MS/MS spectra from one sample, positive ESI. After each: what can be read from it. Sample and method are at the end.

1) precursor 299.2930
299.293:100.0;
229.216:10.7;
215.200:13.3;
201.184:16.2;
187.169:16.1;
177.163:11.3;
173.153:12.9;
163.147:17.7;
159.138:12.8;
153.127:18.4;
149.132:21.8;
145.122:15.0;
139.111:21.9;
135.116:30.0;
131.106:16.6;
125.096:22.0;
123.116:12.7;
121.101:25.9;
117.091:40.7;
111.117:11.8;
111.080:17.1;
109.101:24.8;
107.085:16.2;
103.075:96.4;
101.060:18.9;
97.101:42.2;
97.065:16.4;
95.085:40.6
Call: The ion is C19H39O2+. Class: Fatty Acyls. Confidence 1.00. Elutes at 44.5 min.
Peak assignments: 299.293 = C19H39O2+ precursor; 229.216 = C14H29O2+ loss of C5H10; 215.200 = C13H27O2+ loss of C6H12; 201.184 = C12H25O2+ loss of C7H14; 187.169 = C11H23O2+; 173.153 = C10H21O2+; 163.147 = C12H19+; 159.138 = C9H19O2+; 153.127 = C10H17O+; 149.132 = C11H17+; 145.122 = C8H17O2+; 139.111 = C9H15O+; 135.116 = C10H15+; 131.106 = C7H15O2+; 125.096 = C8H13O+; 123.116 = C9H15+; 121.101 = C9H13+; 117.091 = C6H13O2+; 111.117 = C8H15+; 111.080 = C7H11O+; 109.101 = C8H13+; 107.085 = C8H11+; 103.075 = C5H11O2+; 101.060 = C5H9O2+; 97.101 = C7H13+; 97.065 = C6H9O+; 95.085 = C7H11+

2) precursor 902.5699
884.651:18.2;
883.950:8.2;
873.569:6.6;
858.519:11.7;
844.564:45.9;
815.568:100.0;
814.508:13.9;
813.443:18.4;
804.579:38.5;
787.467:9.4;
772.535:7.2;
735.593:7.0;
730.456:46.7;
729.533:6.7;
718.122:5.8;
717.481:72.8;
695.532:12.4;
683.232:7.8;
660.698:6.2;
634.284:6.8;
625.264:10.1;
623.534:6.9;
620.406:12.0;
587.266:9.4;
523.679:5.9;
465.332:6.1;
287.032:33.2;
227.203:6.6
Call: The ion is C47H85NO13P+. Class: Glycerophospholipids. This ion alone may not settle the call. Confidence 0.96. Elutes at 44.9 min.
Peak assignments: 844.564 = C45H83NO11P+ loss of C2H2O2; 815.568 = C44H82NO10P+•; 623.534 = C35H76O6P+; 620.406 = C35H59NO6P+; 465.332 = C24H50O6P+

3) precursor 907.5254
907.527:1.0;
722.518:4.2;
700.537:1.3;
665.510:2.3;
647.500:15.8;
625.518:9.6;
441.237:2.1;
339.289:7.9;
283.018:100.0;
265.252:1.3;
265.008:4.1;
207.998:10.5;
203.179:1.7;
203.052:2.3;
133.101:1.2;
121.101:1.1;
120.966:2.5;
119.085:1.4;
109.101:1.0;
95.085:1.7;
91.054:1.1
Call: Ion C47H81NaO13P+, likely [M+Na]+ of C47H81O13P; structure open. Class: Glycerophospholipids. Confidence 0.97. Elutes at 45.0 min.
Peak assignments: 907.527 = C47H81NaO13P+ precursor; 339.289 = C21H39O3+; 283.018 = C6H13NaO9P+; 265.008 = C6H11NaO8P+

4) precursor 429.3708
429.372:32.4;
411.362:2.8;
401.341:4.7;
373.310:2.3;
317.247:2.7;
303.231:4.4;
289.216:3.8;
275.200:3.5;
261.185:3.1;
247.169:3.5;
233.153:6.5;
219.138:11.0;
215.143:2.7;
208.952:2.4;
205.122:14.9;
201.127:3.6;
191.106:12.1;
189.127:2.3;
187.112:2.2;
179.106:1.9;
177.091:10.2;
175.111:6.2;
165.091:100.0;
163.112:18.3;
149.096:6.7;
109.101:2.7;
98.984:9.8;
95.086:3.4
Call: The ion is C29H49O2+. Class: Prenol lipids. Confidence 0.99. Elutes at 45.7 min.
Peak assignments: 429.372 = C29H49O2+ precursor; 401.341 = C27H45O2+ loss of C2H4; 303.231 = C20H31O2+; 233.153 = C15H21O2+; 219.138 = C14H19O2+; 205.122 = C13H17O2+; 191.106 = C12H15O2+; 177.091 = C11H13O2+; 175.111 = C12H15O+; 165.091 = C10H13O2+; 163.112 = C11H15O+; 149.096 = C10H13O+

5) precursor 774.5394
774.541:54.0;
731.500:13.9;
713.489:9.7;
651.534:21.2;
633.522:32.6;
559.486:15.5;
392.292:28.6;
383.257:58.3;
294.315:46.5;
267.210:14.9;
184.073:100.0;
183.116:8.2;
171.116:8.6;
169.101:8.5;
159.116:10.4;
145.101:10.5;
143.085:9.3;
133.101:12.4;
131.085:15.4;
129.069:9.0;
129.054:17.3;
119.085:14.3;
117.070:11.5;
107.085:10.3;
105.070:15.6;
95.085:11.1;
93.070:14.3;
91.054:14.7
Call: The ion is C45H77NO7P+. Class: Glycerophospholipids. Confidence 0.99. Elutes at 46.9 min.
Peak assignments: 774.541 = C45H77NO7P+ precursor; 731.500 = C43H72O7P+ loss of C2H5N; 713.489 = C43H70O6P+ loss of C2H7NO; 651.534 = C43H71O4+; 633.522 = C43H69O3+; 294.315 = C20H40N+; 267.210 = C20H27+; 184.073 = C5H15NO4P+; 183.116 = C14H15+; 171.116 = C13H15+; 169.101 = C13H13+; 159.116 = C12H15+; 145.101 = C11H13+; 143.085 = C11H11+; 133.101 = C10H13+; 131.085 = C10H11+; 129.069 = C10H9+; 129.054 = C6H9O3+; 119.085 = C9H11+; 117.070 = C9H9+; 107.085 = C8H11+; 105.070 = C8H9+; 95.085 = C7H11+; 93.070 = C7H9+; 91.054 = C7H7+

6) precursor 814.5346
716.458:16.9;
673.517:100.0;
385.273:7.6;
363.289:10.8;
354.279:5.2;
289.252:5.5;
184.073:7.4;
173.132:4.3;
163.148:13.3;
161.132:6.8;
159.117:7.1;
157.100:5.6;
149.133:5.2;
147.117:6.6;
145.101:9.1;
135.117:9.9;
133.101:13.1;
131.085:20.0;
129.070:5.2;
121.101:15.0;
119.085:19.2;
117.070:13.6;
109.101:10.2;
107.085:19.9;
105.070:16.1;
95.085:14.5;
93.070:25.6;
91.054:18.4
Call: The ion is C47H77NO8P+. Class: Glycerophospholipids. Confidence 0.99. Elutes at 50.8 min.
Peak assignments: 716.458 = C45H65O5P+•; 673.517 = C45H69O4+; 385.273 = C25H37O3+; 363.289 = C23H39O3+; 354.279 = C24H36NO+; 289.252 = C20H33O+; 184.073 = C5H15NO4P+; 173.132 = C13H17+; 163.148 = C12H19+; 161.132 = C12H17+; 159.117 = C12H15+; 157.100 = C12H13+; 149.133 = C11H17+; 147.117 = C11H15+; 145.101 = C11H13+; 135.117 = C10H15+; 133.101 = C10H13+; 131.085 = C10H11+; 129.070 = C10H9+; 121.101 = C9H13+; 119.085 = C9H11+; 117.070 = C9H9+; 109.101 = C8H13+; 107.085 = C8H11+; 105.070 = C8H9+; 95.085 = C7H11+; 93.070 = C7H9+; 91.054 = C7H7+

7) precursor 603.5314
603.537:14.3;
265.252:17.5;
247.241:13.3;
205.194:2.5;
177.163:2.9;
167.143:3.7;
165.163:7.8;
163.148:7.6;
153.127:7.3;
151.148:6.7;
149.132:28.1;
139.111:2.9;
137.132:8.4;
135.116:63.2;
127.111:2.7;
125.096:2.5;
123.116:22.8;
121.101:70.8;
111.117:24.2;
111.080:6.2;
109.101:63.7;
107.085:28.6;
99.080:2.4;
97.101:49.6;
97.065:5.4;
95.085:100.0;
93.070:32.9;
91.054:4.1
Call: The ion is C39H71O4+. Class: Glycerolipids. Confidence 1.00. Elutes at 51.1 min.
Peak assignments: 603.537 = C39H71O4+ precursor; 265.252 = C18H33O+; 247.241 = C18H31+; 165.163 = C12H21+; 163.148 = C12H19+; 153.127 = C10H17O+; 151.148 = C11H19+; 149.132 = C11H17+; 137.132 = C10H17+; 135.116 = C10H15+; 123.116 = C9H15+; 121.101 = C9H13+; 111.117 = C8H15+; 111.080 = C7H11O+; 109.101 = C8H13+; 107.085 = C8H11+; 97.101 = C7H13+; 97.065 = C6H9O+; 95.085 = C7H11+; 93.070 = C7H9+; 91.054 = C7H7+

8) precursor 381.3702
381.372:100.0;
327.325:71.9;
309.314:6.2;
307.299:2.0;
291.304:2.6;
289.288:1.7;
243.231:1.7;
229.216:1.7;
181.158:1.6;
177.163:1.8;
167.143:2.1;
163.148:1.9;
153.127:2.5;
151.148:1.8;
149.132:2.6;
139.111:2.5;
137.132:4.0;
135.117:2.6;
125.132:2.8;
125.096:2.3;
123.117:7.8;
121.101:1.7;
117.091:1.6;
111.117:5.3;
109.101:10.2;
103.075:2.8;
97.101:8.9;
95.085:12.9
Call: The ion is C25H49O2+. Class: Fatty Acyls. Confidence 0.93. Elutes at 51.5 min.
Peak assignments: 381.372 = C25H49O2+ precursor; 327.325 = C21H43O2+ loss of C4H6; 309.314 = C21H41O+ loss of C4H8O; 137.132 = C10H17+; 123.117 = C9H15+; 111.117 = C8H15+; 109.101 = C8H13+; 97.101 = C7H13+; 95.085 = C7H11+
Structure candidates for C25H50O3 [M+H-H2O]+, most likely first: 9% 2-hydroxybutyl henicosanoate, CCCCCCCCCCCCCCCCCCCCC(=O)OCC(O)CC; 91% none of these

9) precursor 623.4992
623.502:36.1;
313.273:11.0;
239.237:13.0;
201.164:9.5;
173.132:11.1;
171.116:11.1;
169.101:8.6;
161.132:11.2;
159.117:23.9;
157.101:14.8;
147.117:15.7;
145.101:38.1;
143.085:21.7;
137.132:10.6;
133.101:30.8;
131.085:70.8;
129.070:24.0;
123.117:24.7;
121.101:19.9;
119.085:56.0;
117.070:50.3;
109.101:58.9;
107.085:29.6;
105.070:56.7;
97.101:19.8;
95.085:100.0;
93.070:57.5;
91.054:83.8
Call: The ion is C41H67O4+. Class: Glycerolipids. Confidence 0.98. Elutes at 52.0 min.
Peak assignments: 623.502 = C41H67O4+ precursor; 313.273 = C19H37O3+; 239.237 = C16H31O+; 201.164 = C15H21+; 173.132 = C13H17+; 171.116 = C13H15+; 169.101 = C13H13+; 161.132 = C12H17+; 159.117 = C12H15+; 157.101 = C12H13+; 147.117 = C11H15+; 145.101 = C11H13+; 143.085 = C11H11+; 137.132 = C10H17+; 133.101 = C10H13+; 131.085 = C10H11+; 129.070 = C10H9+; 123.117 = C9H15+; 121.101 = C9H13+; 119.085 = C9H11+; 117.070 = C9H9+; 109.101 = C8H13+; 107.085 = C8H11+; 105.070 = C8H9+; 97.101 = C7H13+; 95.085 = C7H11+; 93.070 = C7H9+; 91.054 = C7H7+

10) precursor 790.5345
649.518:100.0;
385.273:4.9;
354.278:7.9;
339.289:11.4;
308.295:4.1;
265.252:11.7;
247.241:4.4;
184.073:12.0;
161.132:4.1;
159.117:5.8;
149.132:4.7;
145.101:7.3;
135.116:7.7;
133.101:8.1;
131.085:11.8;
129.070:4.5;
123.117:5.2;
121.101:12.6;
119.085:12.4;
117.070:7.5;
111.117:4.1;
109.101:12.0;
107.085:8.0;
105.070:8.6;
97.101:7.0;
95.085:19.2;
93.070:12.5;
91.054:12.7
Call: The ion is C45H77NO8P+. Class: Glycerophospholipids. Confidence 1.00. Elutes at 52.3 min.
Peak assignments: 649.518 = C43H69O4+; 385.273 = C25H37O3+; 354.278 = C24H36NO+; 339.289 = C21H39O3+; 308.295 = C20H38NO+; 265.252 = C18H33O+; 247.241 = C18H31+; 184.073 = C5H15NO4P+; 161.132 = C12H17+; 159.117 = C12H15+; 149.132 = C11H17+; 145.101 = C11H13+; 135.116 = C10H15+; 133.101 = C10H13+; 131.085 = C10H11+; 129.070 = C10H9+; 123.117 = C9H15+; 121.101 = C9H13+; 119.085 = C9H11+; 117.070 = C9H9+; 111.117 = C8H15+; 109.101 = C8H13+; 107.085 = C8H11+; 105.070 = C8H9+; 97.101 = C7H13+; 95.085 = C7H11+; 93.070 = C7H9+; 91.054 = C7H7+

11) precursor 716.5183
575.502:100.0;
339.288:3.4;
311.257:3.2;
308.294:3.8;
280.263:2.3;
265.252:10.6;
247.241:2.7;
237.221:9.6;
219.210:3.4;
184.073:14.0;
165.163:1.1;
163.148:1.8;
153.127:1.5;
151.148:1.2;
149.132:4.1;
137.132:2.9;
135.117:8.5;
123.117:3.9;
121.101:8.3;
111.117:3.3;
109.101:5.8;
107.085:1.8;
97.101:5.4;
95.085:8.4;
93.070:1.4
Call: The ion is C39H75NO8P+. Class: Glycerophospholipids. Confidence 1.00. Elutes at 52.7 min.
Peak assignments: 575.502 = C37H67O4+; 265.252 = C18H33O+; 237.221 = C16H29O+; 184.073 = C5H15NO4P+; 149.132 = C11H17+; 135.117 = C10H15+; 121.101 = C9H13+; 109.101 = C8H13+; 97.101 = C7H13+; 95.085 = C7H11+

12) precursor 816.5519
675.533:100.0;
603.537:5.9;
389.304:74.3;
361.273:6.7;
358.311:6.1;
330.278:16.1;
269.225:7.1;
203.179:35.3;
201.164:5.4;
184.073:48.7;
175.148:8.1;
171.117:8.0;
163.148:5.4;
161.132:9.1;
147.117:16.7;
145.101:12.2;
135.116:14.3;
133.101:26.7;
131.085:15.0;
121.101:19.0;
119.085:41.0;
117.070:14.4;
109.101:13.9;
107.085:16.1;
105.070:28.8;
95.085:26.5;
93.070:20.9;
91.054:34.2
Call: The ion is C47H79NO8P+. Class: Glycerophospholipids. Confidence 1.00. Elutes at 52.9 min.
Peak assignments: 675.533 = C45H71O4+; 389.304 = C25H41O3+; 361.273 = C23H37O3+; 358.311 = C24H40NO+; 330.278 = C22H36NO+; 269.225 = C20H29+; 203.179 = C15H23+; 201.164 = C15H21+; 184.073 = C5H15NO4P+; 175.148 = C13H19+; 171.117 = C13H15+; 163.148 = C12H19+; 161.132 = C12H17+; 147.117 = C11H15+; 145.101 = C11H13+; 135.116 = C10H15+; 133.101 = C10H13+; 131.085 = C10H11+; 121.101 = C9H13+; 119.085 = C9H11+; 117.070 = C9H9+; 109.101 = C8H13+; 107.085 = C8H11+; 105.070 = C8H9+; 95.085 = C7H11+; 93.070 = C7H9+; 91.054 = C7H7+

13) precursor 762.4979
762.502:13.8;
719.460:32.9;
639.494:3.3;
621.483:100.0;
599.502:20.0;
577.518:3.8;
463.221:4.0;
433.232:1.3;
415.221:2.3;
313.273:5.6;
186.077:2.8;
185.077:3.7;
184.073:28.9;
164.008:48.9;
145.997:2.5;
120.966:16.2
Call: The ion is C41H74NNaO8P+. Class: Glycerophospholipids. Confidence 0.94. Elutes at 53.1 min.
Peak assignments: 762.502 = C41H74NNaO8P+ precursor; 719.460 = C39H69NaO8P+ loss of C2H5N; 621.483 = C39H66NaO4+; 313.273 = C19H37O3+; 164.008 = C2H8NNaO4P+

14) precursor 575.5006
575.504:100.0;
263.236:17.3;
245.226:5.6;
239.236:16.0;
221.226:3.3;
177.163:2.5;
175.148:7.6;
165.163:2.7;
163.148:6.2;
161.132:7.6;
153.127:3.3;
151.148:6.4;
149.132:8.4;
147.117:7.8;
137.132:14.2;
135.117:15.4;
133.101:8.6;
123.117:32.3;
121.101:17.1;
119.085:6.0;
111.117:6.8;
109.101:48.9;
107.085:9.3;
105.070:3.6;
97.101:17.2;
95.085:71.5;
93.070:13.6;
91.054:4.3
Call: Ion C37H67O4+, likely [M+H-H2O]+ of C37H68O5; structure open. Class: Glycerolipids. Confidence 0.95. Elutes at 53.2 min.
Peak assignments: 575.504 = C37H67O4+ precursor; 263.236 = C18H31O+; 245.226 = C18H29+; 239.236 = C16H31O+; 221.226 = C16H29+; 175.148 = C13H19+; 163.148 = C12H19+; 161.132 = C12H17+; 153.127 = C10H17O+; 151.148 = C11H19+; 149.132 = C11H17+; 147.117 = C11H15+; 137.132 = C10H17+; 135.117 = C10H15+; 133.101 = C10H13+; 123.117 = C9H15+; 121.101 = C9H13+; 119.085 = C9H11+; 111.117 = C8H15+; 109.101 = C8H13+; 107.085 = C8H11+; 105.070 = C8H9+; 97.101 = C7H13+; 95.085 = C7H11+; 93.070 = C7H9+; 91.054 = C7H7+

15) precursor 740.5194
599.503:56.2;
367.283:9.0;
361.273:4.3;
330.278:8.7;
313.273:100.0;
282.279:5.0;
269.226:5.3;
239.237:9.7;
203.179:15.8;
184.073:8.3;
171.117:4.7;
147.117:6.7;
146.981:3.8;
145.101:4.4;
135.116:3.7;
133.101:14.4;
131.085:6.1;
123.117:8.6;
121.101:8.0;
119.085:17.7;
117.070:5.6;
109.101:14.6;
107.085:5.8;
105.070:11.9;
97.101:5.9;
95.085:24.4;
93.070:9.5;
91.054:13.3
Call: The ion is C41H75NO8P+. Class: Glycerophospholipids. Confidence 1.00. Elutes at 53.7 min.
Peak assignments: 599.503 = C39H67O4+; 367.283 = C22H39O4+; 361.273 = C23H37O3+; 330.278 = C22H36NO+; 313.273 = C19H37O3+; 282.279 = C18H36NO+; 269.226 = C20H29+; 239.237 = C16H31O+; 203.179 = C15H23+; 184.073 = C5H15NO4P+; 171.117 = C13H15+; 147.117 = C11H15+; 145.101 = C11H13+; 133.101 = C10H13+; 131.085 = C10H11+; 123.117 = C9H15+; 121.101 = C9H13+; 119.085 = C9H11+; 117.070 = C9H9+; 109.101 = C8H13+; 107.085 = C8H11+; 105.070 = C8H9+; 97.101 = C7H13+; 95.085 = C7H11+; 93.070 = C7H9+; 91.054 = C7H7+

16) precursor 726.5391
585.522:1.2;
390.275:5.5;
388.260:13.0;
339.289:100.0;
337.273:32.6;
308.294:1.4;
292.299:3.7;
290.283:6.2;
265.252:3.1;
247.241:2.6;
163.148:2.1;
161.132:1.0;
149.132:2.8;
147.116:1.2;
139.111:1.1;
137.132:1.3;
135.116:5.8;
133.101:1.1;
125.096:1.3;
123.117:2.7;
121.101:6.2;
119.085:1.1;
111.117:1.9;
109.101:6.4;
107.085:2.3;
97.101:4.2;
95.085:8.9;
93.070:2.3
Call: Ion C41H77NO7P+, likely [M+H]+ of C41H76NO7P; structure open. Class: Glycerophospholipids. Confidence 0.94. Elutes at 55.7 min.
Peak assignments: 390.275 = C20H41NO4P+; 388.260 = C20H39NO4P+; 339.289 = C21H39O3+; 337.273 = C21H37O3+; 290.283 = C20H36N+; 135.116 = C10H15+; 121.101 = C9H13+; 109.101 = C8H13+; 97.101 = C7H13+; 95.085 = C7H11+

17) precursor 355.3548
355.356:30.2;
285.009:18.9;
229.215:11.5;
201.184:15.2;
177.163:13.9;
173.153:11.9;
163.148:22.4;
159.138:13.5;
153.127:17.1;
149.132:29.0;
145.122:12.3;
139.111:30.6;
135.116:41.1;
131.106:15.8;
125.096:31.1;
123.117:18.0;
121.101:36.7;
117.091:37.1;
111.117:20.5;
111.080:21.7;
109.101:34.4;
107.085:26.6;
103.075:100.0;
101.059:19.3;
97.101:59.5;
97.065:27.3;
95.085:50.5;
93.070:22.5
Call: The ion is C23H47O2+. Class: Fatty Acyls. Confidence 0.99. Elutes at 56.0 min.
Peak assignments: 355.356 = C23H47O2+ precursor; 229.215 = C14H29O2+; 201.184 = C12H25O2+; 177.163 = C13H21+; 173.153 = C10H21O2+; 163.148 = C12H19+; 159.138 = C9H19O2+; 153.127 = C10H17O+; 149.132 = C11H17+; 145.122 = C8H17O2+; 139.111 = C9H15O+; 135.116 = C10H15+; 131.106 = C7H15O2+; 125.096 = C8H13O+; 123.117 = C9H15+; 121.101 = C9H13+; 117.091 = C6H13O2+; 111.117 = C8H15+; 111.080 = C7H11O+; 109.101 = C8H13+; 107.085 = C8H11+; 103.075 = C5H11O2+; 101.059 = C5H9O2+; 97.101 = C7H13+; 97.065 = C6H9O+; 95.085 = C7H11+; 93.070 = C7H9+

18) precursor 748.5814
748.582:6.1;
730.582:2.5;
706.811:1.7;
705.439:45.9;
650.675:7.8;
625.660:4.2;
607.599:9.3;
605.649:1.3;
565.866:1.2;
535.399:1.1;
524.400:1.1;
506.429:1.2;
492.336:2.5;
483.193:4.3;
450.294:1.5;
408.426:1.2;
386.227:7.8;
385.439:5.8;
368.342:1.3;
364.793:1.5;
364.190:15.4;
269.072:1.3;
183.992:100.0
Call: The ion is C41H83NO8P+. Class: Glycerophospholipids. Confidence 0.92. Elutes at 56.1 min.
Peak assignments: 748.582 = C41H83NO8P+ precursor; 607.599 = C40H79O3+; 183.992 = C7H5O4P+•

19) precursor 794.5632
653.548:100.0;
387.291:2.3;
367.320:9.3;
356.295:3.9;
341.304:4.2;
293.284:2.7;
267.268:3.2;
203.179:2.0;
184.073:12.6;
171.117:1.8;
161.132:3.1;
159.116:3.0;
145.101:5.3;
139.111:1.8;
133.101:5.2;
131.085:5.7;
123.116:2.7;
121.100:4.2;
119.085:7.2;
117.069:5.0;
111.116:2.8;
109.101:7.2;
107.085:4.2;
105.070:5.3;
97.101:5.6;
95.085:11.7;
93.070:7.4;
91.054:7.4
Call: The ion is C45H81NO8P+. Class: Glycerophospholipids. Confidence 1.00. Elutes at 56.6 min.
Peak assignments: 653.548 = C43H73O4+; 367.320 = C23H43O3+; 341.304 = C21H41O3+; 184.073 = C5H15NO4P+; 145.101 = C11H13+; 133.101 = C10H13+; 131.085 = C10H11+; 121.100 = C9H13+; 119.085 = C9H11+; 117.069 = C9H9+; 109.101 = C8H13+; 107.085 = C8H11+; 105.070 = C8H9+; 97.101 = C7H13+; 95.085 = C7H11+; 93.070 = C7H9+; 91.054 = C7H7+

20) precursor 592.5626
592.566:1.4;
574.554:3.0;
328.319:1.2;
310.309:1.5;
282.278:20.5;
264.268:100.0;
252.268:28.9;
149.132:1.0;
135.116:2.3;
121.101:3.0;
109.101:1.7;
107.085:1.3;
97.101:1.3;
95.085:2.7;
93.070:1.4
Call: Lipid: Cer 18:1;O2/20:1 (C38H73NO3, [M+H]+). Double-bond positions are not determined. Elutes at 57.7 min.
Peak assignments: 592.566 = C38H74NO3+ precursor; 282.278 = C18H36NO+; 264.268 = C18H34N+; 252.268 = C17H34N+

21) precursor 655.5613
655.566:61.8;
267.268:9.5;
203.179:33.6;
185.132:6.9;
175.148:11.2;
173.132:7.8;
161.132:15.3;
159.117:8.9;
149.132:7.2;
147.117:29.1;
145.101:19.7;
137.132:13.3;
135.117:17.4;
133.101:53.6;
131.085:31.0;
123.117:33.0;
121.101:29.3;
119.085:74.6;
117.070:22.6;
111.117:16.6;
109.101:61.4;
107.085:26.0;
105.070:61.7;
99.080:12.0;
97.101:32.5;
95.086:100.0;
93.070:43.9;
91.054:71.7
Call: Ion C43H75O4+, likely [M+H-H2O]+ of C43H76O5; structure open. Class: Glycerolipids. Confidence 0.97. Elutes at 58.0 min.
Peak assignments: 655.566 = C43H75O4+ precursor; 267.268 = C18H35O+; 203.179 = C15H23+; 185.132 = C14H17+; 175.148 = C13H19+; 173.132 = C13H17+; 161.132 = C12H17+; 159.117 = C12H15+; 149.132 = C11H17+; 147.117 = C11H15+; 145.101 = C11H13+; 137.132 = C10H17+; 135.117 = C10H15+; 133.101 = C10H13+; 131.085 = C10H11+; 123.117 = C9H15+; 121.101 = C9H13+; 119.085 = C9H11+; 117.070 = C9H9+; 111.117 = C8H15+; 109.101 = C8H13+; 107.085 = C8H11+; 105.070 = C8H9+; 99.080 = C6H11O+; 97.101 = C7H13+; 95.086 = C7H11+; 93.070 = C7H9+; 91.054 = C7H7+

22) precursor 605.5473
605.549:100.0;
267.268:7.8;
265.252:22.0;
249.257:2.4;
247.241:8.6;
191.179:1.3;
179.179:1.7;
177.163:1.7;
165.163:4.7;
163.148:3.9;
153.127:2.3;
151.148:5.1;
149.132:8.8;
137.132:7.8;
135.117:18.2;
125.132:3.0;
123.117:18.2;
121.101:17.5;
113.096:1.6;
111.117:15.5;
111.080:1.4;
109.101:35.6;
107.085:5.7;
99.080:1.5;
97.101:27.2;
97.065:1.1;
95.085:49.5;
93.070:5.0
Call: The ion is C39H73O4+. Class: Glycerolipids. Confidence 0.96. Elutes at 58.2 min.
Peak assignments: 605.549 = C39H73O4+ precursor; 267.268 = C18H35O+; 265.252 = C18H33O+; 249.257 = C18H33+; 247.241 = C18H31+; 165.163 = C12H21+; 163.148 = C12H19+; 153.127 = C10H17O+; 151.148 = C11H19+; 149.132 = C11H17+; 137.132 = C10H17+; 135.117 = C10H15+; 125.132 = C9H17+; 123.117 = C9H15+; 121.101 = C9H13+; 111.117 = C8H15+; 109.101 = C8H13+; 107.085 = C8H11+; 97.101 = C7H13+; 95.085 = C7H11+; 93.070 = C7H9+

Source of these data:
Source: Mus musculus
Instrument: LTQ Orbitrap Velos
Study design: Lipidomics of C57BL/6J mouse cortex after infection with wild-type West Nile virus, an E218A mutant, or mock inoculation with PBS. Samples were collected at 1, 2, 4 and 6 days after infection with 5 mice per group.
Strain: C57BL/6J
Treatment: West Nile virus E218A mutant
Time: 1 days
Material: brain cortex
Method: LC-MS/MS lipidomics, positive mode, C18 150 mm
Extract: MPLEx chloroform/methanol, lipid phase
Study: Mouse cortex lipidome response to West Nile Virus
